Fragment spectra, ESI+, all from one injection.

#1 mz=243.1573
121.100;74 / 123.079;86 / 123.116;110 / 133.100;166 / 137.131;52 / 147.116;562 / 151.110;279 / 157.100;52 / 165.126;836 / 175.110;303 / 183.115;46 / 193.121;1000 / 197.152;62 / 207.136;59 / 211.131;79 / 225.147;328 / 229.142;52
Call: Ion C13H23O4+, likely [M+H]+ of C13H22O4; structure open. RT = 465 s.
Fragment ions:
  m/z 121.100 C9H13+
  m/z 123.079 C8H11O+
  m/z 123.116 C9H15+
  m/z 133.100 C10H13+
  m/z 137.131 C10H17+
  m/z 147.116 C11H15+ (C2H8O4 lost)
  m/z 151.110 C10H15O+ (C3H8O3 lost)
  m/z 157.100 C12H13+ (CH10O4 lost)
  m/z 165.126 C11H17O+ (C2H6O3 lost)
  m/z 175.110 C12H15O+ (CH8O3 lost)
  m/z 193.121 C12H17O2+ (CH6O2 lost)
  m/z 197.152 C12H21O2+ (CH2O2 lost)
  m/z 207.136 C13H19O2+ (2 H2O lost)
  m/z 211.131 C12H19O3+ (CH4O lost)
  m/z 225.147 C13H21O3+ (H2O lost)
  m/z 229.142 C12H21O4+ (CH2 lost)

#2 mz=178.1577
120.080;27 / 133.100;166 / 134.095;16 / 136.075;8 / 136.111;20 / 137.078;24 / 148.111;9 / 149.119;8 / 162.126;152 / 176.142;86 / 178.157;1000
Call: Ion C12H20N+, likely [M+H]+ of C12H19N; structure open. RT = 465 s.
Ranked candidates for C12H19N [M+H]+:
  2,6-Diisopropylaniline, CC(C)c1cccc(C(C)C)c1N: 31%
  other: 69%
Fragment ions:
  m/z 120.080 C8H10N+ (C4H10 lost)
  m/z 133.100 C10H13+ (C2H7N lost)
  m/z 134.095 C9H12N+ (C3H8 lost)
  m/z 136.111 C9H14N+ (C3H6 lost)
  m/z 148.111 C10H14N+ (C2H6 lost)
  m/z 162.126 C11H16N+ (CH4 lost)
  m/z 178.157 precursor

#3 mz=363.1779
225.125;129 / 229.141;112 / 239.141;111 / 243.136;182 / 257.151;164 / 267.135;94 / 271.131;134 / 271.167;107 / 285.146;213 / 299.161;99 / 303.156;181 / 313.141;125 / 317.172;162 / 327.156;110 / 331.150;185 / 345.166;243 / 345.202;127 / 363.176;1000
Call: The ion is C20H27O6+. RT = 464 s.
Fragment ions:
  m/z 225.125 C16H17O+
  m/z 229.141 C12H21O4+
  m/z 239.141 C17H19O+
  m/z 243.136 C16H19O2+
  m/z 257.151 C17H21O2+
  m/z 267.135 C18H19O2+ (C2H8O4 lost)
  m/z 271.131 C17H19O3+ (C3H8O3 lost)
  m/z 271.167 C18H23O2+ (C2H4O4 lost)
  m/z 285.146 C18H21O3+ (C2H6O3 lost)
  m/z 299.161 C19H23O3+ (CH2O2 + H2O lost)
  m/z 303.156 C18H23O4+ (C2H4O2 lost)
  m/z 313.141 C19H21O4+ (CH6O2 lost)
  m/z 317.172 C19H25O4+ (CH2O2 lost)
  m/z 327.156 C20H23O4+ (2 H2O lost)
  m/z 331.150 C19H23O5+ (CH4O lost)
  m/z 345.166 C20H25O5+ (H2O lost)
  m/z 363.176 precursor

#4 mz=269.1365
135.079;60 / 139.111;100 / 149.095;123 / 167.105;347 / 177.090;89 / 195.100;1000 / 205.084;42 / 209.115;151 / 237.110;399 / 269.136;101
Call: The ion is C14H21O5+. RT = 479 s.
Fragment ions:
  m/z 135.079 C9H11O+
  m/z 139.111 C9H15O+
  m/z 149.095 C10H13O+
  m/z 167.105 C10H15O2+
  m/z 177.090 C11H13O2+ (C3H8O3 lost)
  m/z 195.100 C11H15O3+ (C3H6O2 lost)
  m/z 205.084 C12H13O3+ (C2H8O2 lost)
  m/z 209.115 C12H17O3+ (C2H4O2 lost)
  m/z 237.110 C13H17O4+ (CH4O lost)
  m/z 269.136 precursor

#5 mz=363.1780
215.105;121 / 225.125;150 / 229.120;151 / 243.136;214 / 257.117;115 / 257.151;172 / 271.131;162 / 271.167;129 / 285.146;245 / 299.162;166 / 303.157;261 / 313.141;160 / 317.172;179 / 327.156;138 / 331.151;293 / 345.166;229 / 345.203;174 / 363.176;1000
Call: Ion C20H27O6+, likely [M+H]+ of C20H26O6; structure open. RT = 476 s.
Fragment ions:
  m/z 215.105 C14H15O2+
  m/z 225.125 C16H17O+
  m/z 229.120 C15H17O2+
  m/z 243.136 C16H19O2+
  m/z 257.151 C17H21O2+
  m/z 271.131 C17H19O3+ (C3H8O3 lost)
  m/z 271.167 C18H23O2+ (C2H4O4 lost)
  m/z 285.146 C18H21O3+ (C2H6O3 lost)
  m/z 299.162 C19H23O3+ (CH2O2 + H2O lost)
  m/z 303.157 C18H23O4+ (C2H4O2 lost)
  m/z 313.141 C19H21O4+ (CH6O2 lost)
  m/z 317.172 C19H25O4+ (CH2O2 lost)
  m/z 327.156 C20H23O4+ (2 H2O lost)
  m/z 331.151 C19H23O5+ (CH4O lost)
  m/z 345.166 C20H25O5+ (H2O lost)
  m/z 363.176 precursor

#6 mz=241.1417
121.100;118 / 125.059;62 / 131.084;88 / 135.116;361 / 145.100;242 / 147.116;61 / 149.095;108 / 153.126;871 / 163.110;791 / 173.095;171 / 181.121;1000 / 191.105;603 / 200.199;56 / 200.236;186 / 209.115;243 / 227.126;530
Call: The ion is C13H21O4+. RT = 481 s.
Fragment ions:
  m/z 121.100 C9H13+
  m/z 125.059 C7H9O2+
  m/z 131.084 C10H11+
  m/z 135.116 C10H15+
  m/z 145.100 C11H13+ (C2H8O4 lost)
  m/z 147.116 C11H15+ (C2H6O4 lost)
  m/z 149.095 C10H13O+ (C3H8O3 lost)
  m/z 153.126 C10H17O+ (C3H4O3 lost)
  m/z 163.110 C11H15O+ (C2H6O3 lost)
  m/z 173.095 C12H13O+ (CH8O3 lost)
  m/z 181.121 C11H17O2+ (C2H4O2 lost)
  m/z 191.105 C12H15O2+ (CH6O2 lost)
  m/z 209.115 C12H17O3+ (CH4O lost)
  m/z 227.126 C12H19O4+ (CH2 lost)

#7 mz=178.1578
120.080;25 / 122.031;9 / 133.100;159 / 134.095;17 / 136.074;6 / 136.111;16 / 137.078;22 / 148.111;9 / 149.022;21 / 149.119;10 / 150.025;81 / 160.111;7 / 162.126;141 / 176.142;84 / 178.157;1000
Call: Ion C12H20N+, likely [M+H]+ of C12H19N; structure open. Class: Benzene and substituted derivatives. RT = 477 s.
Ranked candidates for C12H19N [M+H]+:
  2,6-Diisopropylaniline, CC(C)c1cccc(C(C)C)c1N: 30%
  other: 70%
Fragment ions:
  m/z 120.080 C8H10N+ (C4H10 lost)
  m/z 133.100 C10H13+ (C2H7N lost)
  m/z 134.095 C9H12N+ (C3H8 lost)
  m/z 136.111 C9H14N+ (C3H6 lost)
  m/z 148.111 C10H14N+ (C2H6 lost)
  m/z 162.126 C11H16N+ (CH4 lost)
  m/z 178.157 precursor

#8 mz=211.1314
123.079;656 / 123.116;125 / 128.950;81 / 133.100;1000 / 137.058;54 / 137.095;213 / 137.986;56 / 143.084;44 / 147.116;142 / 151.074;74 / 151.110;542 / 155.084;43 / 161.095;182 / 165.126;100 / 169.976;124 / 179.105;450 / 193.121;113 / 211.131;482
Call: The ion is C12H19O3+. RT = 474 s.
Fragment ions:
  m/z 123.079 C8H11O+ (C4H8O2 lost)
  m/z 123.116 C9H15+ (C3H4O3 lost)
  m/z 133.100 C10H13+ (C2H6O3 lost)
  m/z 137.058 C8H9O2+ (C4H10O lost)
  m/z 137.095 C9H13O+ (C3H6O2 lost)
  m/z 143.084 C11H11+ (CH8O3 lost)
  m/z 147.116 C11H15+ (CH2O2 + H2O lost)
  m/z 151.074 C9H11O2+ (C3H8O lost)
  m/z 151.110 C10H15O+ (C2H4O2 lost)
  m/z 161.095 C11H13O+ (CH6O2 lost)
  m/z 165.126 C11H17O+ (CH2O2 lost)
  m/z 179.105 C11H15O2+ (CH4O lost)
  m/z 193.121 C12H17O2+ (H2O lost)
  m/z 211.131 precursor

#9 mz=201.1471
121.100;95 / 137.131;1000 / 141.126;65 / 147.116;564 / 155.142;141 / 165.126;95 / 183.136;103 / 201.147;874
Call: The ion is C11H21O3+. RT = 497 s.
Fragment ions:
  m/z 121.100 C9H13+ (C2H8O3 lost)
  m/z 137.131 C10H17+ (CH2O2 + H2O lost)
  m/z 141.126 C9H17O+ (C2H4O2 lost)
  m/z 147.116 C11H15+ (3 H2O lost)
  m/z 155.142 C10H19O+ (CH2O2 lost)
  m/z 165.126 C11H17O+ (2 H2O lost)
  m/z 183.136 C11H19O2+ (H2O lost)
  m/z 201.147 precursor

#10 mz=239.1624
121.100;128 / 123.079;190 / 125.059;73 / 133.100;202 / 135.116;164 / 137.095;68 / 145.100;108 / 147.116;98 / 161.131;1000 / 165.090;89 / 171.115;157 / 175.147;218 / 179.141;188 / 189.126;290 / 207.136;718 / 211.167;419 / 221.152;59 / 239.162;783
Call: The ion is C14H23O3+. RT = 488 s.
Fragment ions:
  m/z 121.100 C9H13+
  m/z 123.079 C8H11O+
  m/z 125.059 C7H9O2+
  m/z 133.100 C10H13+
  m/z 135.116 C10H15+
  m/z 137.095 C9H13O+
  m/z 145.100 C11H13+ (C3H10O3 lost)
  m/z 147.116 C11H15+ (C3H8O3 lost)
  m/z 161.131 C12H17+ (C2H6O3 lost)
  m/z 165.090 C10H13O2+ (C4H10O lost)
  m/z 171.115 C13H15+ (CH8O3 lost)
  m/z 175.147 C13H19+ (CH2O2 + H2O lost)
  m/z 179.141 C12H19O+ (C2H4O2 lost)
  m/z 189.126 C13H17O+ (CH6O2 lost)
  m/z 207.136 C13H19O2+ (CH4O lost)
  m/z 211.167 C13H23O2+ (CO lost)
  m/z 221.152 C14H21O2+ (H2O lost)
  m/z 239.162 precursor

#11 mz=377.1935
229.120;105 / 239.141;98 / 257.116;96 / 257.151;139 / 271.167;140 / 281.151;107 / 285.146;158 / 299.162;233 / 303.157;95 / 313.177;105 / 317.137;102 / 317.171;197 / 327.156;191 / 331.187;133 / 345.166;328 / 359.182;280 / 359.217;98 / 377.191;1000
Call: Ion C21H29O6+, likely [M+H]+ of C21H28O6; structure open. RT = 481 s.
Fragment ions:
  m/z 229.120 C15H17O2+
  m/z 239.141 C17H19O+
  m/z 257.116 C16H17O3+
  m/z 257.151 C17H21O2+
  m/z 271.167 C18H23O2+
  m/z 281.151 C19H21O2+ (C2H8O4 lost)
  m/z 285.146 C18H21O3+ (C3H8O3 lost)
  m/z 299.162 C19H23O3+ (C2H6O3 lost)
  m/z 303.157 C18H23O4+ (C3H6O2 lost)
  m/z 313.177 C20H25O3+ (CH2O2 + H2O lost)
  m/z 317.137 C18H21O5+ (C3H8O lost)
  m/z 317.171 C19H25O4+ (C2H4O2 lost)
  m/z 327.156 C20H23O4+ (CH6O2 lost)
  m/z 331.187 C20H27O4+ (CH2O2 lost)
  m/z 345.166 C20H25O5+ (CH4O lost)
  m/z 359.182 C21H27O5+ (H2O lost)
  m/z 377.191 precursor

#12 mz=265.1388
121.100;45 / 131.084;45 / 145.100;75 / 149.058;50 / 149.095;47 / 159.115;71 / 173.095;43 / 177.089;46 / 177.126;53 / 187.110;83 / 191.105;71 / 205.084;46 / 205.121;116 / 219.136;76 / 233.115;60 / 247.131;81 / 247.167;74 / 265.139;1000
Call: Ion C13H22NaO4+, likely [M+Na]+ of C13H22O4; structure open. Another ion of the same compound would help confirm this. RT = 465 s.
Fragment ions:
  m/z 121.100 C9H13+
  m/z 131.084 C10H11+
  m/z 145.100 C11H13+
  m/z 149.095 C10H13O+
  m/z 159.115 C12H15+
  m/z 173.095 C12H13O+ (CH9NaO3 lost)
  m/z 177.089 C11H13O2+ (C2H9NaO2 lost)
  m/z 177.126 C12H17O+ (CH5NaO3 lost)
  m/z 187.110 C13H15O+ (H7NaO3 lost)
  m/z 191.105 C12H15O2+ (CH7NaO2 lost)
  m/z 205.121 C13H17O2+ (H5NaO2 lost)
  m/z 265.139 precursor

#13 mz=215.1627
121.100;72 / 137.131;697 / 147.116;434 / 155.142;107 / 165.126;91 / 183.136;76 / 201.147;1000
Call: Ion C12H23O3+, likely [M+H]+ of C12H22O3; structure open. RT = 497 s.
Fragment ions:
  m/z 121.100 C9H13+ (C3H10O3 lost)
  m/z 137.131 C10H17+ (C2H6O3 lost)
  m/z 147.116 C11H15+ (CH8O3 lost)
  m/z 155.142 C10H19O+ (C2H4O2 lost)
  m/z 165.126 C11H17O+ (CH6O2 lost)
  m/z 183.136 C11H19O2+ (CH4O lost)
  m/z 201.147 C11H21O3+ (CH2 lost)

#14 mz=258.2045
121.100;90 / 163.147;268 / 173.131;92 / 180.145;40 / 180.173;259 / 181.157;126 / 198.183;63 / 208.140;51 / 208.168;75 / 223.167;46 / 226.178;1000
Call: The ion is C14H28NO3+. Class: Fatty Acyls. RT = 484 s.
Fragment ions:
  m/z 121.100 C9H13+
  m/z 163.147 C12H19+ (C2H9NO3 lost)
  m/z 173.131 C13H17+ (CH11NO3 lost)
  m/z 180.173 C12H22N+ (C2H6O3 lost)
  m/z 181.157 C12H21O+ (C2H7NO2 lost)
  m/z 198.183 C12H24NO+ (C2H4O2 lost)
  m/z 208.168 C13H22NO+ (CH6O2 lost)
  m/z 223.167 C14H23O2+ (H2O + NH3 lost)
  m/z 226.178 C13H24NO2+ (CH4O lost)

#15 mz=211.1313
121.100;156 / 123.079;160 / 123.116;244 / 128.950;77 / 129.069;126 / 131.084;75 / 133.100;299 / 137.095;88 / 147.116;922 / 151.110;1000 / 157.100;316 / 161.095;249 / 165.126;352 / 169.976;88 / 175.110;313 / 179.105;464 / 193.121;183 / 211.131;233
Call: The ion is C12H19O3+. RT = 468 s.
Fragment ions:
  m/z 121.100 C9H13+ (C3H6O3 lost)
  m/z 123.079 C8H11O+ (C4H8O2 lost)
  m/z 123.116 C9H15+ (C3H4O3 lost)
  m/z 129.069 C10H9+ (C2H10O3 lost)
  m/z 131.084 C10H11+ (C2H8O3 lost)
  m/z 133.100 C10H13+ (C2H6O3 lost)
  m/z 137.095 C9H13O+ (C3H6O2 lost)
  m/z 147.116 C11H15+ (CH2O2 + H2O lost)
  m/z 151.110 C10H15O+ (C2H4O2 lost)
  m/z 157.100 C12H13+ (3 H2O lost)
  m/z 161.095 C11H13O+ (CH6O2 lost)
  m/z 165.126 C11H17O+ (CH2O2 lost)
  m/z 175.110 C12H15O+ (2 H2O lost)
  m/z 179.105 C11H15O2+ (CH4O lost)
  m/z 193.121 C12H17O2+ (H2O lost)
  m/z 211.131 precursor

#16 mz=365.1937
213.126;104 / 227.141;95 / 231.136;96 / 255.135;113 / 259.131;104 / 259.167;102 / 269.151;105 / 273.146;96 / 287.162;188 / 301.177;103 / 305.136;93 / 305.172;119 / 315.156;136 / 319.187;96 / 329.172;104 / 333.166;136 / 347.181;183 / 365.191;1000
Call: Ion C20H29O6+, likely [M+H]+ of C20H28O6; structure open. RT = 471 s.
Fragment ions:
  m/z 213.126 C15H17O+
  m/z 227.141 C16H19O+
  m/z 231.136 C15H19O2+
  m/z 255.135 C17H19O2+
  m/z 259.131 C16H19O3+
  m/z 259.167 C17H23O2+
  m/z 269.151 C18H21O2+ (C2H8O4 lost)
  m/z 273.146 C17H21O3+ (C3H8O3 lost)
  m/z 287.162 C18H23O3+ (C2H6O3 lost)
  m/z 301.177 C19H25O3+ (CH2O2 + H2O lost)
  m/z 305.136 C17H21O5+ (C3H8O lost)
  m/z 305.172 C18H25O4+ (C2H4O2 lost)
  m/z 315.156 C19H23O4+ (CH6O2 lost)
  m/z 319.187 C19H27O4+ (CH2O2 lost)
  m/z 329.172 C20H25O4+ (2 H2O lost)
  m/z 333.166 C19H25O5+ (CH4O lost)
  m/z 347.181 C20H27O5+ (H2O lost)
  m/z 365.191 precursor

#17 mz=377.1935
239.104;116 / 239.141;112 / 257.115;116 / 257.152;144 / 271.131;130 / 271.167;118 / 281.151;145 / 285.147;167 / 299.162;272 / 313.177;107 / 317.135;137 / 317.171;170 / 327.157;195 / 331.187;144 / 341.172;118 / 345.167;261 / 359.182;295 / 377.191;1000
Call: Ion C21H29O6+, likely [M+H]+ of C21H28O6; structure open. RT = 473 s.
Fragment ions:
  m/z 239.141 C17H19O+
  m/z 257.115 C16H17O3+
  m/z 257.152 C17H21O2+
  m/z 271.131 C17H19O3+
  m/z 271.167 C18H23O2+
  m/z 281.151 C19H21O2+ (C2H8O4 lost)
  m/z 285.147 C18H21O3+ (C3H8O3 lost)
  m/z 299.162 C19H23O3+ (C2H6O3 lost)
  m/z 313.177 C20H25O3+ (CH2O2 + H2O lost)
  m/z 317.135 C18H21O5+ (C3H8O lost)
  m/z 317.171 C19H25O4+ (C2H4O2 lost)
  m/z 327.157 C20H23O4+ (CH6O2 lost)
  m/z 331.187 C20H27O4+ (CH2O2 lost)
  m/z 341.172 C21H25O4+ (2 H2O lost)
  m/z 345.167 C20H25O5+ (CH4O lost)
  m/z 359.182 C21H27O5+ (H2O lost)
  m/z 377.191 precursor

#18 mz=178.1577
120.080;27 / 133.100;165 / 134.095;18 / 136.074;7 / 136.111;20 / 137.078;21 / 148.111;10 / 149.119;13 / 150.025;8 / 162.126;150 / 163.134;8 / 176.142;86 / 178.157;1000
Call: Ion C12H20N+, likely [M+H]+ of C12H19N; structure open. Class: Benzene and substituted derivatives. RT = 491 s.
Ranked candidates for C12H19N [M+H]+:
  2,6-Diisopropylaniline, CC(C)c1cccc(C(C)C)c1N: 31%
  other: 69%
Fragment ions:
  m/z 120.080 C8H10N+ (C4H10 lost)
  m/z 133.100 C10H13+ (C2H7N lost)
  m/z 134.095 C9H12N+ (C3H8 lost)
  m/z 136.111 C9H14N+ (C3H6 lost)
  m/z 148.111 C10H14N+ (C2H6 lost)
  m/z 162.126 C11H16N+ (CH4 lost)
  m/z 178.157 precursor

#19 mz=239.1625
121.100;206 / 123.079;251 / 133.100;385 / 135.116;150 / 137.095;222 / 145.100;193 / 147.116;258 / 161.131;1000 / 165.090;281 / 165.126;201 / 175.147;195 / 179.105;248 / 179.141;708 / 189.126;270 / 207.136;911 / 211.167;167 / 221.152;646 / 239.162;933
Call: The ion is C14H23O3+. RT = 494 s.
Fragment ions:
  m/z 121.100 C9H13+
  m/z 123.079 C8H11O+
  m/z 133.100 C10H13+
  m/z 135.116 C10H15+
  m/z 137.095 C9H13O+
  m/z 145.100 C11H13+ (C3H10O3 lost)
  m/z 147.116 C11H15+ (C3H8O3 lost)
  m/z 161.131 C12H17+ (C2H6O3 lost)
  m/z 165.090 C10H13O2+ (C4H10O lost)
  m/z 165.126 C11H17O+ (C3H6O2 lost)
  m/z 175.147 C13H19+ (CH2O2 + H2O lost)
  m/z 179.105 C11H15O2+ (C3H8O lost)
  m/z 179.141 C12H19O+ (C2H4O2 lost)
  m/z 189.126 C13H17O+ (CH6O2 lost)
  m/z 207.136 C13H19O2+ (CH4O lost)
  m/z 211.167 C13H23O2+ (CO lost)
  m/z 221.152 C14H21O2+ (H2O lost)
  m/z 239.162 precursor

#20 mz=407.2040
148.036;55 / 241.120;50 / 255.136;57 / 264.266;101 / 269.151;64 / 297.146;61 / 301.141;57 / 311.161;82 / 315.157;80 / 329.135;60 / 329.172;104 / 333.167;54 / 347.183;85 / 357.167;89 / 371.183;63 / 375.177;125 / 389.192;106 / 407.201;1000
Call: Ion C22H31O7+, likely [M+H]+ of C22H30O7; structure open. RT = 476 s.
Fragment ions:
  m/z 241.120 C16H17O2+
  m/z 255.136 C17H19O2+
  m/z 269.151 C18H21O2+
  m/z 297.146 C19H21O3+
  m/z 301.141 C18H21O4+
  m/z 311.161 C20H23O3+ (C2H8O4 lost)
  m/z 315.157 C19H23O4+ (C3H8O3 lost)
  m/z 329.135 C19H21O5+ (C3H10O2 lost)
  m/z 329.172 C20H25O4+ (C2H6O3 lost)
  m/z 333.167 C19H25O5+ (C3H6O2 lost)
  m/z 347.183 C20H27O5+ (C2H4O2 lost)
  m/z 357.167 C21H25O5+ (CH6O2 lost)
  m/z 371.183 C22H27O5+ (2 H2O lost)
  m/z 375.177 C21H27O6+ (CH4O lost)
  m/z 389.192 C22H29O6+ (H2O lost)
  m/z 407.201 precursor

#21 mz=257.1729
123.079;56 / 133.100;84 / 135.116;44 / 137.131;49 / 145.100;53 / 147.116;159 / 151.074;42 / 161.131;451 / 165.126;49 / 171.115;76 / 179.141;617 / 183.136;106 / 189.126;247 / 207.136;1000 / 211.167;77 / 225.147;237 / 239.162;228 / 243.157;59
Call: The ion is C14H25O4+. RT = 499 s.
Fragment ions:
  m/z 123.079 C8H11O+
  m/z 133.100 C10H13+
  m/z 135.116 C10H15+
  m/z 137.131 C10H17+
  m/z 145.100 C11H13+
  m/z 147.116 C11H15+
  m/z 161.131 C12H17+ (C2H8O4 lost)
  m/z 165.126 C11H17O+ (C3H8O3 lost)
  m/z 171.115 C13H15+ (CH10O4 lost)
  m/z 179.141 C12H19O+ (C2H6O3 lost)
  m/z 183.136 C11H19O2+ (C3H6O2 lost)
  m/z 189.126 C13H17O+ (CH8O3 lost)
  m/z 207.136 C13H19O2+ (CH6O2 lost)
  m/z 211.167 C13H23O2+ (CH2O2 lost)
  m/z 225.147 C13H21O3+ (CH4O lost)
  m/z 239.162 C14H23O3+ (H2O lost)
  m/z 243.157 C13H23O4+ (CH2 lost)

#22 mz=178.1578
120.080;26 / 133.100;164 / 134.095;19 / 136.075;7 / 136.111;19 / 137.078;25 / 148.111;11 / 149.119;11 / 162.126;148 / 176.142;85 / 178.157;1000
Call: Ion C12H20N+, likely [M+H]+ of C12H19N; structure open. Class: Benzene and substituted derivatives. RT = 498 s.
Ranked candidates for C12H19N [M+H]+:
  2,6-Diisopropylaniline, CC(C)c1cccc(C(C)C)c1N: 31%
  other: 69%
Fragment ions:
  m/z 120.080 C8H10N+ (C4H10 lost)
  m/z 133.100 C10H13+ (C2H7N lost)
  m/z 134.095 C9H12N+ (C3H8 lost)
  m/z 136.111 C9H14N+ (C3H6 lost)
  m/z 148.111 C10H14N+ (C2H6 lost)
  m/z 162.126 C11H16N+ (CH4 lost)
  m/z 178.157 precursor

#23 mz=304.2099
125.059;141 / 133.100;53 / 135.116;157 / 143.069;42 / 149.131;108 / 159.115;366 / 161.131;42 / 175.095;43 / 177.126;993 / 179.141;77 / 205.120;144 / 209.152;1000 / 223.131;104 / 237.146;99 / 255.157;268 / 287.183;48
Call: The ion is C15H30NO5+. RT = 486 s.
Fragment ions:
  m/z 125.059 C7H9O2+
  m/z 133.100 C10H13+
  m/z 135.116 C10H15+
  m/z 143.069 C7H11O3+
  m/z 149.131 C11H17+
  m/z 159.115 C12H15+
  m/z 161.131 C12H17+
  m/z 175.095 C8H15O4+
  m/z 177.126 C12H17O+
  m/z 179.141 C12H19O+
  m/z 205.120 C13H17O2+ (C2H13NO3 lost)
  m/z 209.152 C13H21O2+ (C2H9NO3 lost)
  m/z 223.131 C13H19O3+ (C2H11NO2 lost)
  m/z 237.146 C14H21O3+ (CH9NO2 lost)
  m/z 255.157 C14H23O4+ (CH7NO lost)
  m/z 287.183 C15H27O5+ (NH3 lost)

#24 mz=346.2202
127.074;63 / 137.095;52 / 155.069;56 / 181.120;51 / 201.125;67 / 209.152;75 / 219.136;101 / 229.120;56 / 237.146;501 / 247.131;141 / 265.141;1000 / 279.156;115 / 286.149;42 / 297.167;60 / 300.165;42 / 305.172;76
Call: The ion is C17H32NO6+. RT = 475 s.
Fragment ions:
  m/z 127.074 C7H11O2+
  m/z 137.095 C9H13O+
  m/z 155.069 C8H11O3+
  m/z 181.120 C11H17O2+
  m/z 201.125 C14H17O+
  m/z 209.152 C13H21O2+
  m/z 219.136 C14H19O2+
  m/z 229.120 C15H17O2+
  m/z 237.146 C14H21O3+
  m/z 247.131 C15H19O3+ (C2H13NO3 lost)
  m/z 265.141 C15H21O4+ (C2H11NO2 lost)
  m/z 279.156 C16H23O4+ (CH9NO2 lost)
  m/z 297.167 C16H25O5+ (CH7NO lost)

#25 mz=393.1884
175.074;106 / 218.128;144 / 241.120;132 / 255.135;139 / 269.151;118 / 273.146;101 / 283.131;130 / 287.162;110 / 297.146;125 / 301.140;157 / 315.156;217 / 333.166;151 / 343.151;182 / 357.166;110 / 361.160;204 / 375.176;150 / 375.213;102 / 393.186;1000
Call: Ion C21H29O7+, likely [M+H]+ of C21H28O7; structure open. RT = 470 s.
Fragment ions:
  m/z 175.074 C11H11O2+
  m/z 218.128 C14H18O2+•
  m/z 241.120 C16H17O2+
  m/z 255.135 C17H19O2+
  m/z 269.151 C18H21O2+
  m/z 273.146 C17H21O3+
  m/z 283.131 C18H19O3+
  m/z 287.162 C18H23O3+
  m/z 297.146 C19H21O3+ (C2H8O4 lost)
  m/z 301.140 C18H21O4+ (C3H8O3 lost)
  m/z 315.156 C19H23O4+ (C2H6O3 lost)
  m/z 333.166 C19H25O5+ (C2H4O2 lost)
  m/z 343.151 C20H23O5+ (CH6O2 lost)
  m/z 357.166 C21H25O5+ (2 H2O lost)
  m/z 361.160 C20H25O6+ (CH4O lost)
  m/z 375.176 C21H27O6+ (H2O lost)
  m/z 393.186 precursor

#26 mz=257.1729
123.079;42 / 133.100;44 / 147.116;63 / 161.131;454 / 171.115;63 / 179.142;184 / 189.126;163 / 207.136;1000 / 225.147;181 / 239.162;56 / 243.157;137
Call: The ion is C14H25O4+. RT = 489 s.
Fragment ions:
  m/z 123.079 C8H11O+
  m/z 133.100 C10H13+
  m/z 147.116 C11H15+
  m/z 161.131 C12H17+ (C2H8O4 lost)
  m/z 171.115 C13H15+ (CH10O4 lost)
  m/z 179.142 C12H19O+ (C2H6O3 lost)
  m/z 189.126 C13H17O+ (CH8O3 lost)
  m/z 207.136 C13H19O2+ (CH6O2 lost)
  m/z 225.147 C13H21O3+ (CH4O lost)
  m/z 239.162 C14H23O3+ (H2O lost)
  m/z 243.157 C13H23O4+ (CH2 lost)

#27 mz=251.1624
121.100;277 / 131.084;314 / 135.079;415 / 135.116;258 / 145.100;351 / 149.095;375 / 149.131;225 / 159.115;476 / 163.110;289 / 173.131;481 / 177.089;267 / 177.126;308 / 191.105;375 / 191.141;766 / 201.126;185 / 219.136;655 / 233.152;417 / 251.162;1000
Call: Level 3: related to the [M+H]+ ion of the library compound, CC(C(=O)O)=C1CCC2(C)CCC(=O)C(C)C2C1=O, with +H2 -O (-13.9793 Da). 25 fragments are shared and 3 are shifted. So [M+H]+ of C15H22O3. Treat the relationship as a lead only. RT = 496 s.
Fragment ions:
  m/z 121.100 C9H13+
  m/z 131.084 C10H11+
  m/z 135.079 C9H11O+
  m/z 135.116 C10H15+
  m/z 145.100 C11H13+
  m/z 149.095 C10H13O+
  m/z 149.131 C11H17+
  m/z 159.115 C12H15+ (C3H8O3 lost)
  m/z 163.110 C11H15O+ (C4H8O2 lost)
  m/z 173.131 C13H17+ (C2H6O3 lost)
  m/z 177.089 C11H13O2+ (C4H10O lost)
  m/z 177.126 C12H17O+ (C3H6O2 lost)
  m/z 191.105 C12H15O2+ (C3H8O lost)
  m/z 191.141 C13H19O+ (C2H4O2 lost)
  m/z 201.126 C14H17O+ (CH6O2 lost)
  m/z 219.136 C14H19O2+ (CH4O lost)
  m/z 233.152 C15H21O2+ (H2O lost)
  m/z 251.162 precursor

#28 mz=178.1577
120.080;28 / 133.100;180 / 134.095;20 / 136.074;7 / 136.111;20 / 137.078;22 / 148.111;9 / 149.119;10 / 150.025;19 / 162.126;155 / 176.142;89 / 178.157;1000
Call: Ion C12H20N+, likely [M+H]+ of C12H19N; structure open. Class: Benzene and substituted derivatives. RT = 484 s.
Ranked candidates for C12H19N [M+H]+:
  2,6-Diisopropylaniline, CC(C)c1cccc(C(C)C)c1N: 31%
  other: 69%
Fragment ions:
  m/z 120.080 C8H10N+ (C4H10 lost)
  m/z 133.100 C10H13+ (C2H7N lost)
  m/z 134.095 C9H12N+ (C3H8 lost)
  m/z 136.111 C9H14N+ (C3H6 lost)
  m/z 148.111 C10H14N+ (C2H6 lost)
  m/z 162.126 C11H16N+ (CH4 lost)
  m/z 178.157 precursor

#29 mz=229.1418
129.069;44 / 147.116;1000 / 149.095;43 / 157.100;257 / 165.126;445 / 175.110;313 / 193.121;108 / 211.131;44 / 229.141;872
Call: The ion is C12H21O4+. RT = 468 s.
Fragment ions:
  m/z 129.069 C10H9+
  m/z 147.116 C11H15+ (CH6O4 lost)
  m/z 149.095 C10H13O+ (C2H8O3 lost)
  m/z 157.100 C12H13+ (H8O4 lost)
  m/z 165.126 C11H17O+ (CH2O2 + H2O lost)
  m/z 175.110 C12H15O+ (3 H2O lost)
  m/z 193.121 C12H17O2+ (2 H2O lost)
  m/z 211.131 C12H19O3+ (H2O lost)
  m/z 229.141 precursor

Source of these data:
Listed for the study as a whole: Synechococcus, environmental samples
Acquired on: Orbitrap Fusion
Preparation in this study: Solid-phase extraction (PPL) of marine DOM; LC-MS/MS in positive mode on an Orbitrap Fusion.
Method: positive mode MS2, Orbitrap Fusion
Material: algal extract diluted in marine DOM
Dataset: DOM Interlab-LCMS 2021 - lab20
